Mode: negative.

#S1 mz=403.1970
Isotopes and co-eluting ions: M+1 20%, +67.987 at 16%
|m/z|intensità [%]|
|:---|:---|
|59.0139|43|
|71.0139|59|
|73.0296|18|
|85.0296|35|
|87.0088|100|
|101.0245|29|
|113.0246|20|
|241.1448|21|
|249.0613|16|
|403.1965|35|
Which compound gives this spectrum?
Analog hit: a known compound | CC(O)C=CC1C(C)C(OC2OC(CO)C(O)C(O)C2O)C(O)CC1(C)C | [M-H]- | delta +13.9793 | +O -H2. So [M-H]- of C19H32O9. Treat the relationship as a lead only. Retention 8.0 min. Collision energy 60.
Fragment ions: 403.1965 = C19H31O9- precursor; 241.1448 = C13H21O4-; 113.0246 = C5H5O3-; 101.0245 = C4H5O3-; 87.0088 = C3H3O3-; 85.0296 = C4H5O2-; 73.0296 = C3H5O2-; 71.0139 = C3H3O2-; 59.0139 = C2H3O2-

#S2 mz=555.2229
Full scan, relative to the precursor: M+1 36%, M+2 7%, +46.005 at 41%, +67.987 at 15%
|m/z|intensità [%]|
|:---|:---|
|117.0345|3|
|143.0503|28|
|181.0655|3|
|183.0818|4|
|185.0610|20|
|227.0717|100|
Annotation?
Best ion formula, uncertain: C30H35O10-. Confidence 0.59. Retention 8.0 min. Collision energy 60.
Fragment ions: 227.0717 = C14H11O3-; 185.0610 = C12H9O2-; 143.0503 = C10H7O-

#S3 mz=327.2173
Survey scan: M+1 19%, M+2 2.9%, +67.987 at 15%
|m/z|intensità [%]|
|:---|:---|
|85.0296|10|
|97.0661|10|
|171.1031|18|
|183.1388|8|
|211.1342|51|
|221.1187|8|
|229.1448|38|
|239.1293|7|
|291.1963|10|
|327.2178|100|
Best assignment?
[M-H]- of FA 18:2;O3, C18H32O5; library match, given at the level the spectrum supports. Retention 8.1 min. Collision energy 60.
Fragment ions: 327.2178 = C18H31O5- precursor; 291.1963 = C18H27O3- (2 H2O lost); 239.1293 = C13H19O4- (C5H12O lost); 229.1448 = C12H21O4- (C6H10O lost); 211.1342 = C12H19O3-; 183.1388 = C11H19O2-; 171.1031 = C9H15O3-; 97.0661 = C6H9O-; 85.0296 = C4H5O2-

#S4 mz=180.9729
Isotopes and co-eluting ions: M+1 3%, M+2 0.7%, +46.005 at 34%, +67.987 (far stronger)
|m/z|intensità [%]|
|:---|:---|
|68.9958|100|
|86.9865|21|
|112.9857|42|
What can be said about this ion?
Unknown. Retention 8.1 min. Collision energy 60.

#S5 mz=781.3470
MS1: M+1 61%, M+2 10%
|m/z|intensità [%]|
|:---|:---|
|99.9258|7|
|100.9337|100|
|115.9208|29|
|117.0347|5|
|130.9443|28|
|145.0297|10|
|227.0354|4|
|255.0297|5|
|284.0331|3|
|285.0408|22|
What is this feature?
No confident match or formula. Retention 8.1 min. Collision energy 60.

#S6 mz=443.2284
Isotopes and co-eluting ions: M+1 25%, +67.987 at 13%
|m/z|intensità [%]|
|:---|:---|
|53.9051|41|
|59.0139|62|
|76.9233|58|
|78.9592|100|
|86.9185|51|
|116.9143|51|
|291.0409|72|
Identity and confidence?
Unknown. Retention 8.2 min. Collision energy 60.

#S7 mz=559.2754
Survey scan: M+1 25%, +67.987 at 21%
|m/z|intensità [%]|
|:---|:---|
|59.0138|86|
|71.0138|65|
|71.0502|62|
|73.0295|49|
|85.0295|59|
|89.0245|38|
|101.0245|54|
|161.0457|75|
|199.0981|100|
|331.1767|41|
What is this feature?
Ion formula C27H43O12-; adduct and structure open. Confidence 1.00. Retention 8.2 min. Collision energy 60.
Fragment ions: 331.1767 = C16H27O7-; 199.0981 = C10H15O4-; 161.0457 = C6H9O5-; 101.0245 = C4H5O3-; 89.0245 = C3H5O3-; 85.0295 = C4H5O2-; 73.0295 = C3H5O2-; 71.0502 = C4H7O-; 71.0138 = C3H3O2-; 59.0138 = C2H3O2-

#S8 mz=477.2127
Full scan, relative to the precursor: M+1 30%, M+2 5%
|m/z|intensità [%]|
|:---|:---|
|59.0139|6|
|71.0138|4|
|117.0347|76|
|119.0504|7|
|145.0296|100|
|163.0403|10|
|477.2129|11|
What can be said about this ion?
C25H33O9-; most likely C25H34O9 as [M-H]-. No structure assigned. Confidence 0.98. Retention 8.2 min. Collision energy 60.
Fragment ions: 477.2129 = C25H33O9- precursor; 163.0403 = C9H7O3-; 145.0296 = C9H5O2-; 119.0504 = C8H7O-; 117.0347 = C8H5O-; 59.0139 = C2H3O2-

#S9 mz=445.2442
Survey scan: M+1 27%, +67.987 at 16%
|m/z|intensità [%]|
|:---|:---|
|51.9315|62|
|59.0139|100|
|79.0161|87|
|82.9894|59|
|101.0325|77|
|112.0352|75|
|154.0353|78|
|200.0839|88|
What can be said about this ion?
Not annotated. Retention 8.3 min. Collision energy 60.

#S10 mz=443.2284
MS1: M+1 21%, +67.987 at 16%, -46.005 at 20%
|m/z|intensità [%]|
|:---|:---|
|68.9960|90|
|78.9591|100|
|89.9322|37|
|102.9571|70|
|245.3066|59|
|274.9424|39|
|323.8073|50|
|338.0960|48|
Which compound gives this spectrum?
Unknown. Retention 8.3 min. Collision energy 60.

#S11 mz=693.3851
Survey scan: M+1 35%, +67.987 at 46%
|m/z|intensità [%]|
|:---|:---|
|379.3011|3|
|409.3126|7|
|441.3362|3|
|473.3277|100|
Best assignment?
Ion formula C37H57O12-; adduct and structure open. Confidence 0.99. Retention 8.3 min. Collision energy 60.
Fragment ions: 473.3277 = C29H45O5-; 409.3126 = C28H41O2-

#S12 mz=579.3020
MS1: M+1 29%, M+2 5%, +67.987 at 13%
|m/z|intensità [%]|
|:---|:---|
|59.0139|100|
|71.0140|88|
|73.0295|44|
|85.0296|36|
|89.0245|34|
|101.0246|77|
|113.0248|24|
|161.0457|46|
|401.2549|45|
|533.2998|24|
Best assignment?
C27H47O13-; most likely C27H48O13 as [M-H]-. No structure assigned. Confidence 0.93. Retention 8.4 min. Collision energy 60.
Fragment ions: 401.2549 = C21H37O7-; 161.0457 = C6H9O5-; 113.0248 = C5H5O3-; 101.0246 = C4H5O3-; 89.0245 = C3H5O3-; 85.0296 = C4H5O2-; 73.0295 = C3H5O2-; 71.0140 = C3H3O2-; 59.0139 = C2H3O2-

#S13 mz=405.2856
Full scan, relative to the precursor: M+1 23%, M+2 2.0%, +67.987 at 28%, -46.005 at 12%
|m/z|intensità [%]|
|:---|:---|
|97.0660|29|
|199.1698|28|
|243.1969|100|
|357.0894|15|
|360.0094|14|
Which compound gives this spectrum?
Ion formula C21H41O7-; adduct and structure open. Confidence 0.93. Retention 8.4 min. Collision energy 60.
Fragment ions: 243.1969 = C14H27O3-; 199.1698 = C12H23O2-; 97.0660 = C6H9O-

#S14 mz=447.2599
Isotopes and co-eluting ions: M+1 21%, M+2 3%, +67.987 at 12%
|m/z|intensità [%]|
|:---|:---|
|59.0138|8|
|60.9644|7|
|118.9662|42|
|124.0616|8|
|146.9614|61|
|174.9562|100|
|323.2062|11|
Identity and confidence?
Unknown. Retention 8.5 min. Collision energy 60.

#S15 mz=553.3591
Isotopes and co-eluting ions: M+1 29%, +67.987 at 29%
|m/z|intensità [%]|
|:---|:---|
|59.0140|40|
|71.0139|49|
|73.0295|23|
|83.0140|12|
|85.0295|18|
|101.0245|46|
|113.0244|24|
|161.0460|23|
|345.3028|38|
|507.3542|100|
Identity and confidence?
Ion formula C27H53O11-; adduct and structure open. Confidence 1.00. Retention 8.5 min. Collision energy 60.
Fragment ions: 507.3542 = C26H51O9- (CH2O2 lost); 161.0460 = C6H9O5-; 113.0244 = C5H5O3-; 101.0245 = C4H5O3-; 85.0295 = C4H5O2-; 83.0140 = C4H3O2-; 73.0295 = C3H5O2-; 71.0139 = C3H3O2-; 59.0140 = C2H3O2-

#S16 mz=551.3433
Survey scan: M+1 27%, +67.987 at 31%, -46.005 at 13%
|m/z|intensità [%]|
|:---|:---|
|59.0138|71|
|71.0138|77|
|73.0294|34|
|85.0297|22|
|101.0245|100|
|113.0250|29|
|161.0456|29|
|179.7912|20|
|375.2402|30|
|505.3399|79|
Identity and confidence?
Ion formula C27H51O11-; adduct and structure open. Confidence 1.00. Retention 8.5 min. Collision energy 60.
Fragment ions: 505.3399 = C26H49O9- (CH2O2 lost); 375.2402 = C19H35O7-; 161.0456 = C6H9O5-; 113.0250 = C5H5O3-; 101.0245 = C4H5O3-; 85.0297 = C4H5O2-; 73.0294 = C3H5O2-; 71.0138 = C3H3O2-; 59.0138 = C2H3O2-

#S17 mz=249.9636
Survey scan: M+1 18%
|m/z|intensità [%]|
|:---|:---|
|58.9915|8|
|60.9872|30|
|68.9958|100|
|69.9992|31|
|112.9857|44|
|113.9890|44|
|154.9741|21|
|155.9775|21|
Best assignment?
No confident match or formula. Retention 8.6 min. Collision energy 60.

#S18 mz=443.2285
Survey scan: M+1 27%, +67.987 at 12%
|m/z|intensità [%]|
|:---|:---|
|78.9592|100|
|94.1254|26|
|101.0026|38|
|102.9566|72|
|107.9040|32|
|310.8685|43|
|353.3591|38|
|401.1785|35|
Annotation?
Not annotated. Retention 8.6 min. Collision energy 60.

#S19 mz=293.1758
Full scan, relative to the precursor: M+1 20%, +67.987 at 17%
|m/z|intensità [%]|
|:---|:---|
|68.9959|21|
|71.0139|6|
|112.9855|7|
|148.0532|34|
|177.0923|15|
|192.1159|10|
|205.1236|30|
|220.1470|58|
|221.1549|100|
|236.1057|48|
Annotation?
Unassigned. Retention 8.6 min. Collision energy 60.

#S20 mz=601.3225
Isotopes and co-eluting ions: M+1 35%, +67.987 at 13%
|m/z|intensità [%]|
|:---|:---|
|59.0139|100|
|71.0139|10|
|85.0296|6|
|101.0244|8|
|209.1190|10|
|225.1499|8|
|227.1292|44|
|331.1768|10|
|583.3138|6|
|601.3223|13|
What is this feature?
C30H49O12-; most likely C30H50O12 as [M-H]-. No structure assigned. Confidence 0.86. Retention 8.6 min. Collision energy 60.
Fragment ions: 601.3223 = C30H49O12- precursor; 583.3138 = C30H47O11- (H2O lost); 331.1768 = C16H27O7-; 227.1292 = C12H19O4-; 225.1499 = C13H21O3-; 209.1190 = C12H17O3-; 101.0244 = C4H5O3-; 85.0296 = C4H5O2-; 71.0139 = C3H3O2-; 59.0139 = C2H3O2-

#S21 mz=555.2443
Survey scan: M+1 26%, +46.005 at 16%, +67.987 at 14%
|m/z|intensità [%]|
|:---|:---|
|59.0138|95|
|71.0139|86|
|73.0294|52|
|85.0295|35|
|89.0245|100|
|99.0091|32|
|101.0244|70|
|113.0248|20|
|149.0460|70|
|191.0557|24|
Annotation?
Ion formula C27H39O12-; adduct and structure open. Confidence 0.99. Retention 8.7 min. Collision energy 60.
Fragment ions: 191.0557 = C7H11O6-; 149.0460 = C5H9O5-; 113.0248 = C5H5O3-; 101.0244 = C4H5O3-; 99.0091 = C4H3O3-; 89.0245 = C3H5O3-; 85.0295 = C4H5O2-; 73.0294 = C3H5O2-; 71.0139 = C3H3O2-; 59.0138 = C2H3O2-

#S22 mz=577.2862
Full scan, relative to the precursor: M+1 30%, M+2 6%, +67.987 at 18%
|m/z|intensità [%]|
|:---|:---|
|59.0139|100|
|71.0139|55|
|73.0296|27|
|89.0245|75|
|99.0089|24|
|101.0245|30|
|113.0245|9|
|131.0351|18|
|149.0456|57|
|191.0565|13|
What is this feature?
Ion formula C27H45O13-; adduct and structure open. Confidence 1.00. Retention 8.8 min. Collision energy 60.
Fragment ions: 191.0565 = C7H11O6-; 149.0456 = C5H9O5-; 131.0351 = C5H7O4-; 113.0245 = C5H5O3-; 101.0245 = C4H5O3-; 99.0089 = C4H3O3-; 89.0245 = C3H5O3-; 73.0296 = C3H5O2-; 71.0139 = C3H3O2-; 59.0139 = C2H3O2-

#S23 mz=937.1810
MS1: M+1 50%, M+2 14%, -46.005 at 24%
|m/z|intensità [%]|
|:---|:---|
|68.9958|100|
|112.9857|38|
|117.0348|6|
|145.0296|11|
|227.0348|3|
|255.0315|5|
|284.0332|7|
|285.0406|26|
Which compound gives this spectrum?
Ion formula C45H36F3O19-; adduct and structure open. Another ion of the same compound would help confirm this. Confidence 0.93. Retention 8.8 min. Collision energy 60.
Fragment ions: 285.0406 = C15H9O6-; 145.0296 = C9H5O2-; 117.0348 = C8H5O-; 112.9857 = C2F3O2-; 68.9958 = CF3-

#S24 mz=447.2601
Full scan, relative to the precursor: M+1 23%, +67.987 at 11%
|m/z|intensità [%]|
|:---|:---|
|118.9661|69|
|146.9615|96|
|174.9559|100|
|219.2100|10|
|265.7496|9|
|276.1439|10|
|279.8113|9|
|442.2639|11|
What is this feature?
Unassigned. Retention 8.8 min. Collision energy 60.

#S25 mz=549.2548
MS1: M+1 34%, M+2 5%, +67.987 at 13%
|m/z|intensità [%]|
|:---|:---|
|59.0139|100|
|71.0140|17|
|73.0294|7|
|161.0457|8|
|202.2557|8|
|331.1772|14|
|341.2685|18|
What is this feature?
Ion formula C25H41O13-; adduct and structure open. Confidence 0.95. Retention 8.8 min. Collision energy 60.
Fragment ions: 331.1772 = C16H27O7-; 161.0457 = C6H9O5-; 73.0294 = C3H5O2-; 71.0140 = C3H3O2-; 59.0139 = C2H3O2-

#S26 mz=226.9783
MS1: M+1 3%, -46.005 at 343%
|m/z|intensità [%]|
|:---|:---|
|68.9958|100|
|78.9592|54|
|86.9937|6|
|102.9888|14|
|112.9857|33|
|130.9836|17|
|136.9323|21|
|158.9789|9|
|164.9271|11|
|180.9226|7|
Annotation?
Unassigned. Retention 8.9 min. Collision energy 60.

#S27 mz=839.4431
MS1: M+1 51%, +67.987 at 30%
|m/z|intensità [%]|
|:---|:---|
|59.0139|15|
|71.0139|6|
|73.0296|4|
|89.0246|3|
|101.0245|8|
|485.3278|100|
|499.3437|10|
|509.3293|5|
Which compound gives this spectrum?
C43H67O16-; most likely C42H66O14 as [M+HCOO]-. No structure assigned. Class: Prenol lipids. Confidence 0.95. Retention 8.9 min. Collision energy 60.
Fragment ions: 499.3437 = C31H47O5-; 485.3278 = C30H45O5-; 101.0245 = C4H5O3-; 73.0296 = C3H5O2-; 71.0139 = C3H3O2-; 59.0139 = C2H3O2-
Possible structures for C42H66O14 [M+HCOO]- (probability): CC1OC(OC2C(OC(=O)C34CCC(C)(C)C(O)C3C3=CCC5C6(C)CC(O)C(=O)C(C)(C)C6CCC5(C)C3(C)CC4)OC(CO)C(O)C2O)C(O)C(O)C1O (in silico) 13%; CC1OC(OC2C(CO)OC(OC(=O)C34CCC(C)(C)C(O)C3C3=CCC5C6(C)CC(O)C(=O)C(C)(C)C6CCC5(C)C3(C)CC4)C(O)C2O)C(O)C(O)C1O 12%; other 75%

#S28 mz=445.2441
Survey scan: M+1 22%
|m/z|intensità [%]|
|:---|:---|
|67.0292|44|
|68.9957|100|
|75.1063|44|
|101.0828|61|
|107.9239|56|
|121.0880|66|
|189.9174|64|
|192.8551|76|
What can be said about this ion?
No confident match or formula. Retention 9.0 min. Collision energy 60.

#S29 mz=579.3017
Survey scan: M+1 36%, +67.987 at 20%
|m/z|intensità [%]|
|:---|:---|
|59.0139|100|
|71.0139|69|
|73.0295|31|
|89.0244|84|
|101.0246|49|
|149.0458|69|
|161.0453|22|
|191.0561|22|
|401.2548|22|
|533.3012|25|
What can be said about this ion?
Best ion formula, uncertain: C27H47O13-. Confidence 0.85. Retention 9.0 min. Collision energy 60.
Fragment ions: 401.2548 = C21H37O7-; 191.0561 = C7H11O6-; 161.0453 = C6H9O5-; 149.0458 = C5H9O5-; 101.0246 = C4H5O3-; 89.0244 = C3H5O3-; 73.0295 = C3H5O2-; 71.0139 = C3H3O2-; 59.0139 = C2H3O2-

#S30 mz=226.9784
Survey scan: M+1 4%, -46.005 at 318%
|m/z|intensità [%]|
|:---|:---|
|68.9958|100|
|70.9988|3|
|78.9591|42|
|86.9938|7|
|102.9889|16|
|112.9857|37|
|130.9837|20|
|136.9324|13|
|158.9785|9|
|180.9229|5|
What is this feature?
Unassigned. Retention 9.1 min. Collision energy 60.

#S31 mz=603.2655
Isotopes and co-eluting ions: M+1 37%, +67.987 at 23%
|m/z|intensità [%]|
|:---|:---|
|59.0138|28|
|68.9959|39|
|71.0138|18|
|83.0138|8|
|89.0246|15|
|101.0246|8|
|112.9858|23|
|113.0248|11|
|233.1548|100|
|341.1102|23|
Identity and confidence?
Ion formula C28H43O14-; adduct and structure open. Confidence 0.96. Retention 9.1 min. Collision energy 60.
Fragment ions: 341.1102 = C12H21O11-; 233.1548 = C15H21O2-; 113.0248 = C5H5O3-; 101.0246 = C4H5O3-; 89.0246 = C3H5O3-; 83.0138 = C4H3O2-; 71.0138 = C3H3O2-; 59.0138 = C2H3O2-

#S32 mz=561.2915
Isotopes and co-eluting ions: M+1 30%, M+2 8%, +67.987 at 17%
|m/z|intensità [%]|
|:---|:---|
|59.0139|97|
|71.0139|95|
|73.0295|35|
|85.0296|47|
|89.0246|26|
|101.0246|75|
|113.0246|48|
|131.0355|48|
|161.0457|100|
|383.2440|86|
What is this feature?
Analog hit: a known compound | CC1(C)C2CCC(COC3OC(COC4OCC(O)(CO)C4O)C(O)C(O)C3O)C1C2 | [M+HCOO]- | delta +68.0626 | +C5H8. Ion C27H45O12-, neutral C26H44O10. The formula is firmer than the structure. Retention 9.1 min. Collision energy 60.
Fragment ions: 383.2440 = C21H35O6-; 161.0457 = C6H9O5-; 131.0355 = C5H7O4-; 113.0246 = C5H5O3-; 101.0246 = C4H5O3-; 89.0246 = C3H5O3-; 85.0296 = C4H5O2-; 73.0295 = C3H5O2-; 71.0139 = C3H3O2-; 59.0139 = C2H3O2-

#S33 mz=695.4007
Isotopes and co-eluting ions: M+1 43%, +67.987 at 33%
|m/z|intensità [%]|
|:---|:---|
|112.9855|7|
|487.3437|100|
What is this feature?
C37H59O12-; most likely C36H58O10 as [M+HCOO]-. No structure assigned. Confidence 0.98. Retention 9.1 min. Collision energy 60.
Fragment ions: 487.3437 = C30H47O5-
Possible structures for C36H58O10 [M+HCOO]- (probability): Pedunculoside, CC1CCC2(C(=O)OC3OC(CO)C(O)C(O)C3O)CCC3(C)C(=CCC4C5(C)CCC(O)C(C)(CO)C5CCC43C)C2C1(C)O 19%; Rosamultin, CC1CCC2(C(=O)OC3OC(CO)C(O)C(O)C3O)CCC3(C)C(=CCC4C5(C)CC(O)C(O)C(C)(C)C5CCC43C)C2C1(C)O 9%; other 72%

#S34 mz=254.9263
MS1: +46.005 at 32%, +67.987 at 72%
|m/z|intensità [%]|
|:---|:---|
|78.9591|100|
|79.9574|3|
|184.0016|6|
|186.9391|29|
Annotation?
No confident match or formula. Retention 9.2 min. Collision energy 60.

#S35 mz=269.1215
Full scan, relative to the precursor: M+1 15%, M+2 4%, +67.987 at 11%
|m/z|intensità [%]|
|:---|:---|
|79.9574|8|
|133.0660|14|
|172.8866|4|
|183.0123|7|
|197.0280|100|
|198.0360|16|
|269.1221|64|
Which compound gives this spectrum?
C14H21O3S-; most likely C14H22O3S as [M-H]-. No structure assigned. Class: Benzene and substituted derivatives. Confidence 1.00. Retention 9.2 min. Collision energy 60.
Fragment ions: 269.1221 = C14H21O3S- precursor; 198.0360 = C9H10O3S-•; 197.0280 = C9H9O3S- (C5H12 lost); 183.0123 = C8H7O3S- (C6H14 lost); 133.0660 = C9H9O-
Possible structures for C14H22O3S [M-H]- (probability): 4-(2,4,4-trimethylpentan-2-yl)benzenesulfonic acid, CC(C)(C)CC(C)(C)c1ccc(S(=O)(=O)O)cc1 19%; 4-(2-methylheptan-2-yl)benzenesulfonic acid, CCCCCC(C)(C)c1ccc(S(=O)(=O)O)cc1 13%; other 68%

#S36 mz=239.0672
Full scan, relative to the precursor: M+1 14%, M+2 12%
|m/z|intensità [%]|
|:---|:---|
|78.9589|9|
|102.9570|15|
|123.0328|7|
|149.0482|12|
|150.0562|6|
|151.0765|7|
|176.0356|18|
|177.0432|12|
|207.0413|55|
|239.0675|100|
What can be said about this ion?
C10H11N2O5-; most likely C10H12N2O5 as [M-H]-. No structure assigned. Confidence 0.99. Retention 9.3 min. Collision energy 60.
Fragment ions: 239.0675 = C10H11N2O5- precursor; 207.0413 = C9H7N2O4- (CH4O lost); 177.0432 = C9H7NO3-•; 176.0356 = C9H6NO3- (CH5NO2 lost); 151.0765 = C9H11O2- (CN2O3 lost); 150.0562 = C8H8NO2- (C2H3NO3 lost); 149.0482 = C8H7NO2-•; 123.0328 = C6H5NO2-•
Possible structures for C10H12N2O5 [M-H]- (probability): Dinoterb, CC(C)(C)c1cc([N+](=O)[O-])cc([N+](=O)[O-])c1O 22%; 4-tert-butyl-2,6-dinitrophenol, CC(C)(C)c1cc([N+](=O)[O-])c(O)c([N+](=O)[O-])c1 4%; other 74%

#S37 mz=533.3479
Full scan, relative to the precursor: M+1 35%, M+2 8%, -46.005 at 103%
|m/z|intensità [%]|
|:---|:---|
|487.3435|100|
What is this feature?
Ion formula C31H49O7-; adduct and structure open. Class: Prenol lipids. Confidence 1.00. Retention 9.4 min. Collision energy 60.
Fragment ions: 487.3435 = C30H47O5- (CH2O2 lost)

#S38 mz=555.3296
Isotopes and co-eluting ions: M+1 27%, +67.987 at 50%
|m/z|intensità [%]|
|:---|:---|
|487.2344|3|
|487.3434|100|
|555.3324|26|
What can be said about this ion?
Ion formula C31H48NaO7-; adduct and structure open. Another ion of the same compound would help confirm this. Confidence 0.96. Retention 9.4 min. Collision energy 60.
Fragment ions: 555.3324 = C31H48NaO7- precursor; 487.3434 = C30H47O5- (CHNaO2 lost)

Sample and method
Organism or sample type: Quercus ilex
MS platform: Thermo Q Exactive Orbitrap
Study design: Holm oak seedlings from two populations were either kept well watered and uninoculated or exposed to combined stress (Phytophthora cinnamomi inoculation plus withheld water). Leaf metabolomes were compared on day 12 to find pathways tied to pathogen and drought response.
Preparation in this study: Freeze-dried leaf powder extracted with cold 80% ethanol, sonicated, dried and reconstituted in 50% methanol; UHPLC BEH C18 with water/methanol 0.1% formic acid gradient, Q Exactive Orbitrap, positive and negative modes.
Method: negative mode
Time: day 12
Treatment: control (watered, not inoculated)
Material: leaf
Study: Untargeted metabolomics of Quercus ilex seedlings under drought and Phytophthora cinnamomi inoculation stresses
